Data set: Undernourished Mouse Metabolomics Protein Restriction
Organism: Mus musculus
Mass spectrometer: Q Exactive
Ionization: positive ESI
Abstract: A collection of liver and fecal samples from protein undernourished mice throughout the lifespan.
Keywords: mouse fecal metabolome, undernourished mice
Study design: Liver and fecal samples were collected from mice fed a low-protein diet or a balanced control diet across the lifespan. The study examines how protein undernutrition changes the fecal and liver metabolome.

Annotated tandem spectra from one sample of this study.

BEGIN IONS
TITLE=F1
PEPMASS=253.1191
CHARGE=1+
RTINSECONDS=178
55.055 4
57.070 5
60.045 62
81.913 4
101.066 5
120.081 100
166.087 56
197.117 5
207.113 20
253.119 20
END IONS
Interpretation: Ser-phe, NC(CO)C(=O)NC(Cc1ccccc1)C(=O)O or a close isomer (C12H16N2O4, [M+H]+). Likely class: Carboxylic acids and derivatives.
Chance of each structure for C12H16N2O4 [M+H]+: Ser-phe, NC(CO)C(=O)NC(Cc1ccccc1)C(=O)O 0.92; other 0.08
Assigned peaks: 57.070 C4H9+; 60.045 C2H6NO+; 120.081 C8H10N+; 166.087 C9H12NO2+; 197.117 C11H17O3+; 207.113 C11H15N2O2+; 253.119 C12H17N2O4+ precursor

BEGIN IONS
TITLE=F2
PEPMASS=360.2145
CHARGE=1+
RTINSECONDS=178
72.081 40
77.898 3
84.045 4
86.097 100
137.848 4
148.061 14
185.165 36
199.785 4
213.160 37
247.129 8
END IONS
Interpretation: C16H30N3O6+; most likely C16H29N3O6 as [M+H]+. No structure assigned. Likely class: Polypeptides.
Chance of each structure for C16H29N3O6 [M+H]+: Ile-Val-Glu, CCC(C)C(N)C(=O)NC(C(=O)NC(CCC(=O)O)C(=O)O)C(C)C 0.48; Leu-Val-Glu, CC(C)CC(N)C(=O)NC(C(=O)NC(CCC(=O)O)C(=O)O)C(C)C 0.06; Val-Ile-Glu, CCC(C)C(NC(=O)C(N)C(C)C)C(=O)NC(CCC(=O)O)C(=O)O 0.04; other 0.42
Assigned peaks: 72.081 C4H10N+; 86.097 C5H12N+; 148.061 C5H10NO4+; 185.165 C10H21N2O+; 213.160 C11H21N2O2+; 247.129 C10H19N2O5+

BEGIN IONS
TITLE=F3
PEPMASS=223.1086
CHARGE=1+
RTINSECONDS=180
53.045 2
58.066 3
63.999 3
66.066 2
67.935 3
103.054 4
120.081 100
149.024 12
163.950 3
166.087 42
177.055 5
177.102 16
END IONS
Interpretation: Glycyl-phenylalanine, NCC(=O)NC(Cc1ccccc1)C(=O)O or a close isomer (C11H14N2O3, [M+H]+). Likely class: Carboxylic acids and derivatives.
Chance of each structure for C11H14N2O3 [M+H]+: Glycyl-phenylalanine, NCC(=O)NC(Cc1ccccc1)C(=O)O 0.92; other 0.08
Assigned peaks: 103.054 C8H7+; 120.081 C8H10N+; 149.024 C8H5O3+; 166.087 C9H12NO2+; 177.055 C10H9O3+; 177.102 C10H13N2O+

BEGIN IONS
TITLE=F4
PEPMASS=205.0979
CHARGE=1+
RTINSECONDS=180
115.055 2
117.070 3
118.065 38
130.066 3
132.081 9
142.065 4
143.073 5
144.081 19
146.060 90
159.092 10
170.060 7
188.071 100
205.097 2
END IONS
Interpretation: [M+H]+ of Tryptophan (C11H12N2O2); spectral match. NC(Cc1c[nH]c2ccccc12)C(=O)O. (Organoheterocyclic compounds / Indoles and derivatives).
Assigned peaks: 115.055 C9H7+; 117.070 C9H9+; 118.065 C8H8N+; 130.066 C9H8N+ indolylmethyl (quinolinium); 132.081 C9H10N+; 142.065 C10H8N+; 144.081 C10H10N+; 146.060 C9H8NO+; 159.092 C10H11N2+ tryptophan immonium; 170.060 C11H8NO+; 188.071 C11H10NO2+; 205.097 C11H13N2O2+ precursor

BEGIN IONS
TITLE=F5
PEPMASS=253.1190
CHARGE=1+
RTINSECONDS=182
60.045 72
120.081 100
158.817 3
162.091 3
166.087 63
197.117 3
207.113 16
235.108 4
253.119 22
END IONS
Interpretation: Tentative: Ser-phe (C12H16N2O4, [M+H]+), NC(CO)C(=O)NC(Cc1ccccc1)C(=O)O, or a close isomer. Belongs to Organic acids and derivatives / Carboxylic acids and derivatives.
Assigned peaks: 60.045 C2H6NO+; 120.081 C8H10N+; 162.091 C10H12NO+; 166.087 C9H12NO2+; 207.113 C11H15N2O2+; 235.108 C12H15N2O3+; 253.119 C12H17N2O4+ precursor

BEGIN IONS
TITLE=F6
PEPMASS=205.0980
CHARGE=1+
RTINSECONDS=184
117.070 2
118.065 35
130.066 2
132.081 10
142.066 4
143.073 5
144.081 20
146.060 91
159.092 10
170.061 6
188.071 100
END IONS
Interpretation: Tryptophan, C11H12N2O2, [M+H]+, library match (level 2). SMILES NC(Cc1c[nH]c2ccccc12)C(=O)O. Class: Organoheterocyclic compounds > Indoles and derivatives.
Assigned peaks: 117.070 C9H9+; 118.065 C8H8N+; 130.066 C9H8N+ indolylmethyl (quinolinium); 132.081 C9H10N+; 142.066 C10H8N+; 144.081 C10H10N+; 146.060 C9H8NO+; 159.092 C10H11N2+ tryptophan immonium; 170.061 C11H8NO+; 188.071 C11H10NO2+

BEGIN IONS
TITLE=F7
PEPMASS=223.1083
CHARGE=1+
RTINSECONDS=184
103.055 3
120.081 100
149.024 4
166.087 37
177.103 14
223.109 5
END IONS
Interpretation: Glycyl-phenylalanine, NCC(=O)NC(Cc1ccccc1)C(=O)O or a close isomer (C11H14N2O3, [M+H]+). Likely class: Carboxylic acids and derivatives.
Chance of each structure for C11H14N2O3 [M+H]+: Glycyl-phenylalanine, NCC(=O)NC(Cc1ccccc1)C(=O)O 0.93; other 0.07
Assigned peaks: 120.081 C8H10N+; 149.024 C8H5O3+; 166.087 C9H12NO2+; 177.103 C10H13N2O+; 223.109 C11H15N2O3+ precursor

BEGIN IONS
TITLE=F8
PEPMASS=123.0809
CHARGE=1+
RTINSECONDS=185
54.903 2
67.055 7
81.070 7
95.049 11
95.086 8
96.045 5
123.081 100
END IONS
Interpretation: C8H11O+; most likely C8H10O as [M+H]+. No structure assigned.
Chance of each structure for C8H10O [M+H]+: 4-Ethylphenol, CCc1ccc(O)cc1 0.33; 2-Ethylphenol, CCc1ccccc1O 0.05; 3-Ethylphenol, CCc1cccc(O)c1 0.05; other 0.57
Assigned peaks: 67.055 C5H7+; 81.070 C6H9+; 95.049 C6H7O+; 95.086 C7H11+; 123.081 C8H11O+ precursor

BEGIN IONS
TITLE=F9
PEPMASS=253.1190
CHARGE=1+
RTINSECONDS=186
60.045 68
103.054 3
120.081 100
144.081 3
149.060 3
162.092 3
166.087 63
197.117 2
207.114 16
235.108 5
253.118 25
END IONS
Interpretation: Formula C12H16N2O4, ion [M+H]+. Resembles Ser-phe (NC(CO)C(=O)NC(Cc1ccccc1)C(=O)O) but not peak for peak; possibly an isomer. Class: Organic acids and derivatives > Carboxylic acids and derivatives.
Assigned peaks: 60.045 C2H6NO+; 120.081 C8H10N+; 144.081 C10H10N+; 149.060 C9H9O2+; 162.092 C10H12NO+; 166.087 C9H12NO2+; 207.114 C11H15N2O2+; 235.108 C12H15N2O3+; 253.118 C12H17N2O4+ precursor

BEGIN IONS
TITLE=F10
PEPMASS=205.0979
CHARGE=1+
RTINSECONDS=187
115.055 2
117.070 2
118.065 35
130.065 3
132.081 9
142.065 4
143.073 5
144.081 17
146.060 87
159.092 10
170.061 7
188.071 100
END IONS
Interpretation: C11H12N2O2, seen as [M+H]+. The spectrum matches Tryptophan, NC(Cc1c[nH]c2ccccc12)C(=O)O (MSI level 2). Belongs to Organoheterocyclic compounds > Indoles and derivatives.
Assigned peaks: 115.055 C9H7+; 117.070 C9H9+; 118.065 C8H8N+; 130.065 C9H8N+ indolylmethyl (quinolinium); 132.081 C9H10N+; 142.065 C10H8N+; 144.081 C10H10N+; 146.060 C9H8NO+; 159.092 C10H11N2+ tryptophan immonium; 170.061 C11H8NO+; 188.071 C11H10NO2+

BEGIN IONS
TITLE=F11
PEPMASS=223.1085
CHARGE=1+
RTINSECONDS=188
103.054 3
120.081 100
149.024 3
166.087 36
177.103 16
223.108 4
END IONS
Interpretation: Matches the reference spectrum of Glycyl-L-phenylalanine. Formula C11H14N2O3, ion [M+H]+, structure NCC(=O)NC(Cc1ccccc1)C(=O)O. Belongs to Organic acids and derivatives > Carboxylic acids and derivatives.
Assigned peaks: 103.054 C8H7+; 120.081 C8H10N+ phenylalanine immonium; 166.087 C9H12NO2+; 177.103 C10H13N2O+; 223.108 C11H15N2O3+ precursor

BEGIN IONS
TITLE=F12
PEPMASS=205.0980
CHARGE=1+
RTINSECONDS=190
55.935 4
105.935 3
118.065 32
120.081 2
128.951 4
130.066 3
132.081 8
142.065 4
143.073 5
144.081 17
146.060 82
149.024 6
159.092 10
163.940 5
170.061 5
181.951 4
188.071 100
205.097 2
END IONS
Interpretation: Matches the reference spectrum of Tryptophan. Formula C11H12N2O2, ion [M+H]+, structure NC(Cc1c[nH]c2ccccc12)C(=O)O. Belongs to Organoheterocyclic compounds > Indoles and derivatives.
Assigned peaks: 118.065 C8H8N+; 130.066 C9H8N+ indolylmethyl (quinolinium); 132.081 C9H10N+; 142.065 C10H8N+; 144.081 C10H10N+; 146.060 C9H8NO+; 159.092 C10H11N2+ tryptophan immonium; 170.061 C11H8NO+; 188.071 C11H10NO2+; 205.097 C11H13N2O2+ precursor

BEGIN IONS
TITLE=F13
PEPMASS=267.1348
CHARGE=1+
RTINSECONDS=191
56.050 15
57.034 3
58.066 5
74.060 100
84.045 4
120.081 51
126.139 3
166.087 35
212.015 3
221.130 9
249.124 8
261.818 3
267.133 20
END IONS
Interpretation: [M+H]+ of H-Thr-Phe-OH (C13H18N2O4); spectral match. CC(O)C(N)C(=O)NC(Cc1ccccc1)C(=O)O. Compound class: Organic acids and derivatives / Carboxylic acids and derivatives.
Assigned peaks: 56.050 C3H6N+; 57.034 C3H5O+; 58.066 C3H8N+; 74.060 C3H8NO+; 84.045 C4H6NO+; 120.081 C8H10N+ phenylalanine immonium; 166.087 C9H12NO2+; 221.130 C12H17N2O2+; 249.124 C13H17N2O3+; 267.133 C13H19N2O4+ precursor

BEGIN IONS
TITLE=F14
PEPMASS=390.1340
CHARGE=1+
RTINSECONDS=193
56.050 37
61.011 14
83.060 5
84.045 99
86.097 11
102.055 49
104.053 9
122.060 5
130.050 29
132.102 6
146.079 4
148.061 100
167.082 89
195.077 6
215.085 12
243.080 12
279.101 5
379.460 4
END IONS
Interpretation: Ion formula C15H24N3O7S+; adduct and structure open. Likely class: Polypeptides.
Chance of each structure: Glu-Met-Glu, CSCCC(NC(=O)C(N)CCC(=O)O)C(=O)NC(CCC(=O)O)C(=O)O as [M+H-H2O]+ 0.24; CSCCC(NC(=O)C1CCC(=O)N1)C(=O)NC(CCC(=O)O)C(=O)O as [M+H]+ (in silico) 0.13; other 0.63
Assigned peaks: 56.050 C3H6N+; 61.011 C2H5S+; 83.060 C4H7N2+; 84.045 C4H6NO+; 86.097 C5H12N+; 102.055 C4H8NO2+; 104.053 C4H10NS+; 122.060 C7H8NO+; 130.050 C5H8NO3+; 132.102 C6H14NO2+; 148.061 C5H10NO4+; 167.082 C8H11N2O2+; 195.077 C9H11N2O3+; 215.085 C9H15N2O2S+; 243.080 C10H15N2O3S+; 279.101 C10H19N2O5S+

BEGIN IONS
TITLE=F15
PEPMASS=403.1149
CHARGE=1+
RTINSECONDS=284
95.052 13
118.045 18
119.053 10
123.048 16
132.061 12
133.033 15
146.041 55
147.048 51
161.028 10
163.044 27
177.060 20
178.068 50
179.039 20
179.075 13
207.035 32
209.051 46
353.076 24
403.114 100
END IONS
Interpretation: Level 4: C20H20FN2O4S+.
Assigned peaks: 119.053 C5H11OS+; 123.048 C4H11O2S+; 133.033 C5H9O2S+; 146.041 C9H5FN+; 147.048 C6H11O2S+; 161.028 C9H4FNO+•; 163.044 C9H6FNO+•; 177.060 C10H11NS+•; 178.068 C10H12NS+; 179.039 C9H9NOS+•; 179.075 C10H13NS+•; 209.051 C13H6FN2+; 353.076 C19H14FN2O2S+; 403.114 C20H20FN2O4S+ precursor
